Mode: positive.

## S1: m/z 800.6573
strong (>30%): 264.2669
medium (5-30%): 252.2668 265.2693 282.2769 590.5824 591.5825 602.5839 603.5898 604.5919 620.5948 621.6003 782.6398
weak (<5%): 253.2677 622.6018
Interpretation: Likely formula C46H89NO9 ([M+H]+, ion C46H90NO9+). Class: Fatty Acyls. Retention 9.8 min.
Peak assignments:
- 620.5948 C40H78NO3+
- 602.5839 C40H76NO2+
- 591.5825 C43H75+
- 590.5824 C39H76NO2+
- 282.2769 C18H36NO+
- 264.2669 C18H34N+
- 252.2668 C17H34N+

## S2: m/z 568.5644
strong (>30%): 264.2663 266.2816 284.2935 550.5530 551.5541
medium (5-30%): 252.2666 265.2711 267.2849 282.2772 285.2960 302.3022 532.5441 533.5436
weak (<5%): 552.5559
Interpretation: Tentative: Cer 36:0;O2 (C36H73NO3, [M+H]+). Class: ceramide. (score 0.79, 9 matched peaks). Retention 10.0 min.
Peak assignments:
- 550.5530 C36H72NO2+ (H2O lost)
- 302.3022 C18H40NO2+
- 284.2935 C18H38NO+
- 266.2816 C18H36N+

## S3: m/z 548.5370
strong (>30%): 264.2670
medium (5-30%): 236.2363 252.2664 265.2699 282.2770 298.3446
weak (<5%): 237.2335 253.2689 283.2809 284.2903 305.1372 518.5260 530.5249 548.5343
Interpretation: ceramide; Cer 18:1;O2/18:0; C36H71NO3; [M+H-H2O]+. Double-bond positions are not determined. Retention 9.9 min.
Peak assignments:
- 548.5343 C36H70NO2+ (precursor)
- 298.3446 C20H44N+
- 282.2770 C18H36NO+
- 264.2670 C18H34N+
- 252.2664 C17H34N+
- 236.2363 C16H30N+

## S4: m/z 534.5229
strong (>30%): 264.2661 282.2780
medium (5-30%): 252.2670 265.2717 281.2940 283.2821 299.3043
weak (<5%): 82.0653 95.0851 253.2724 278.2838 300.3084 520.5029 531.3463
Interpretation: ceramide; Cer 18:1;O2/17:0; C35H69NO3; [M+H-H2O]+. Retention 9.7 min.
Peak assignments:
- 282.2780 C18H36NO+
- 264.2661 C18H34N+
- 252.2670 C17H34N+

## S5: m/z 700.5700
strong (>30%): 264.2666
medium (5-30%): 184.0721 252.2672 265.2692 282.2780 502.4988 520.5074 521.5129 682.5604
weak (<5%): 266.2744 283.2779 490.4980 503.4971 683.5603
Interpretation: Fragments are those of a hexosylceramide. Mass fits HexCer 18:1;O2/16:0, C40H77NO8, as [M+H]+. Double-bond positions are not determined. Retention 8.8 min.
Peak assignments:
- 282.2780 C18H36NO+
- 264.2666 C18H34N+
- 252.2672 C17H34N+

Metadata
Organism: Homo sapiens
Mass spectrometer: impact
This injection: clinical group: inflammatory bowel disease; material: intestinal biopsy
Keywords: IBD, Biopsy, GNPS, metabolomics
MassIVE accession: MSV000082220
